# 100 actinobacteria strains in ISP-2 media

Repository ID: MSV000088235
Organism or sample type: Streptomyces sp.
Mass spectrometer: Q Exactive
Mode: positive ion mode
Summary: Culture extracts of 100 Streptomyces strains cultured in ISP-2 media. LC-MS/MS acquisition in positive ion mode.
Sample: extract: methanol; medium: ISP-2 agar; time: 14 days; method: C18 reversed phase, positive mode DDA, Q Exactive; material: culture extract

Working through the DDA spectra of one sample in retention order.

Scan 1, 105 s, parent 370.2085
370.2084:100[C16H28N5O5+ precursor] 353.2010:1 353.1817:3[C16H25N4O5+ (loss of NH3)] 352.1977:12[C16H26N5O4+ (loss of H2O)] 339.1161:1 335.1710:1 271.1963:2 270.1923:24[C12H24N5O2+ (loss of C4H4O3)] 254.1692:1 253.1657:12[C12H21N4O2+ (loss of C4H7NO3)] 236.1393:1 212.1475:2 211.1440:38[C11H19N2O2+ (loss of C5H9N3O3)] 210.1597:2[C11H20N3O+ (loss of C5H8N2O4)] 183.1491:4[C10H19N2O+ (loss of C6H9N3O4)] 182.1651:2[C10H20N3+ (loss of C6H8N2O5)] 160.0714:1 136.0757:1 129.1021:3 116.0706:3[C5H10NO2+] 110.0712:2[C5H8N3+] 100.0391:1
Assignment: Ion C16H28N5O5+, likely [M+H]+ of C16H27N5O5; structure open.

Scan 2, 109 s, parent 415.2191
415.2166:11[C18H31N4O7+ precursor] 397.2074:9[C18H29N4O6+ (loss of H2O)] 358.6848:10 358.1960:10[C16H28N3O6+ (loss of C2H3NO)] 310.1574:12 284.1240:56[C12H18N3O5+ (loss of C6H13NO2)] 256.1291:16[C11H18N3O4+ (loss of C7H13NO3)] 243.1337:27[C11H19N2O4+ (loss of C7H12N2O3)] 229.1548:9[C11H21N2O3+ (loss of C7H10N2O4)] 227.1024:9[C10H15N2O4+ (loss of C8H16N2O3)] 227.0662:16[C9H11N2O5+ (loss of C9H20N2O2)] 215.1388:10[C10H19N2O3+] 204.1244:66 197.1284:24[C10H17N2O2+] 183.1492:12[C10H19N2O+] 155.0815:100[C7H11N2O2+] 136.0617:26 132.1018:11[C6H14NO2+] 129.1021:22 127.0865:96[C6H11N2O+] 110.0713:14[C5H8N3+] 102.0549:15[C4H8NO2+]
Assignment: Ion C18H31N4O7+, likely [M+H]+ of C18H30N4O7; structure open.

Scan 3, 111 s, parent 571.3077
329.1815:5 253.0929:3 243.1339:16[C11H19N2O4+] 231.1172:7 230.1136:100[C9H16N3O4+] 225.1233:2 215.1390:13[C10H19N2O3+] 213.0871:8[C9H13N2O4+] 197.1283:3 133.0607:4[C4H9N2O3+] 129.1021:7 110.0713:4
Assignment: Ion C25H43N6O9+, likely [M+H]+ of C25H42N6O9; structure open.
Possible structures for C25H42N6O9 [M+H]+ (probability): CCC(C)C(NC(=O)C(N)CCC(=O)O)C(=O)NC(C(=O)N1CCCC1C(=O)NC(CC(N)=O)C(=O)O)C(C)C, p=0.49 | something else, p=0.51

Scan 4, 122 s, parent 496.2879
496.2878:100[C22H38N7O6+ precursor] 330.1289:1 282.1165:2 281.1129:4[C13H17N2O5+] 272.1715:4[C11H22N5O3+] 255.1451:25[C11H19N4O3+] 235.1077:2[C12H15N2O3+] 231.0609:2[C8H11N2O6+] 215.1027:3[C9H15N2O4+] 212.1391:2[C10H18N3O2+] 187.1076:2[C8H15N2O3+] 185.0919:2[C8H13N2O3+] 175.1190:6[C6H15N4O2+] 166.0863:5[C9H12NO2+] 158.0923:2[C6H12N3O2+] 140.0818:2[C6H10N3O+] 129.1022:5 120.0807:4[C8H10N+] 116.0705:2[C5H10NO2+] 115.0866:2[C5H11N2O+] 112.0868:2[C5H10N3+] 110.0713:2[C5H8N3+]
Assignment: Ion C22H38N7O6+, likely [M+H]+ of C22H37N7O6; structure open. Likely class: Polypeptides.

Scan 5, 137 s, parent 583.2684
583.2701:100[C23H40N6NaO10+ precursor] 566.2402:8[C23H37N5NaO10+ (loss of NH3)] 565.2595:13[C23H38N6NaO9+ (loss of H2O)] 521.2700:2[C22H38N6NaO7+ (loss of CH2O3)] 496.2376:11 478.2277:4 450.2327:4 396.1528:2 383.1546:2 379.1443:3 378.1407:8[C15H24NO10+] 366.1462:3 365.1433:28 350.1462:3 342.1570:2 293.1589:2 263.1391:8[C14H19N2O3+] 249.0981:2 245.1135:2 187.1077:3[C8H15N2O3+] 129.1022:6 110.0713:13[C5H8N3+]
Assignment: Ion C23H40N6NaO10+, likely [M+Na]+ of C23H40N6O10; structure open. Another ion of the same compound would help confirm this.

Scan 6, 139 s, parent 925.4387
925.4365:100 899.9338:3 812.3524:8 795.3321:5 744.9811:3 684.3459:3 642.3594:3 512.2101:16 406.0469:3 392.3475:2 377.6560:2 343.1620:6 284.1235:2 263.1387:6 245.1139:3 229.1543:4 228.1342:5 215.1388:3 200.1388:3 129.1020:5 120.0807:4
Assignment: Not annotated.

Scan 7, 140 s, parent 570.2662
570.2646:15[C27H36N7O7+ precursor] 513.2463:14[C25H33N6O6+ (loss of C2H3NO)] 496.2196:7[C25H30N5O6+ (loss of C2H6N2O)] 438.2132:20[C23H28N5O4+ (loss of C4H8N2O3)] 417.1971:6 416.1929:45[C20H26N5O5+ (loss of C7H10N2O2)] 411.2214:9 410.2188:48 319.1407:7[C15H19N4O4+] 296.1398:6[C17H18N3O2+] 286.1761:9 284.1395:45[C16H18N3O2+] 256.1446:18[C15H18N3O+] 252.1343:51[C12H18N3O3+] 229.1546:10[C11H21N2O3+] 211.1440:6[C11H19N2O2+] 183.1492:7[C10H19N2O+] 155.0815:100[C7H11N2O2+] 136.0754:6[C8H10NO+] 129.1022:23 127.0866:94[C6H11N2O+] 110.0714:10[C5H8N3+]
Assignment: Ion C27H36N7O7+, likely [M+H]+ of C27H35N7O7; structure open. Likely class: Polypeptides.
Possible structures for C27H35N7O7 [M+H]+ (probability): NCC(=O)N1CCCC1C(=O)N1CCCC1C(=O)NC(Cc1c[nH]c2ccccc12)C(=O)NC(CC(N)=O)C(=O)O (in silico), p=0.12 | something else, p=0.88

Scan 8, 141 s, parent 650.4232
650.4234:32[C32H56N7O7+ precursor] 632.4144:2 553.3693:2 537.3394:4[C26H45N6O6+ (loss of C6H11NO)] 537.2274:2 535.3602:7 440.2879:4 342.2216:5 341.2183:41[C16H29N4O4+] 325.2233:4 310.2125:4 244.1650:3 227.1589:5 226.1550:100[C11H20N3O2+] 217.1336:2 211.1442:8[C11H19N2O2+] 197.1284:3 183.1490:4[C10H19N2O+] 129.1022:34 120.0807:6[C8H10N+] 110.0713:3
Assignment: Ion C32H56N7O7+, likely [M+H]+ of C32H55N7O7; structure open.
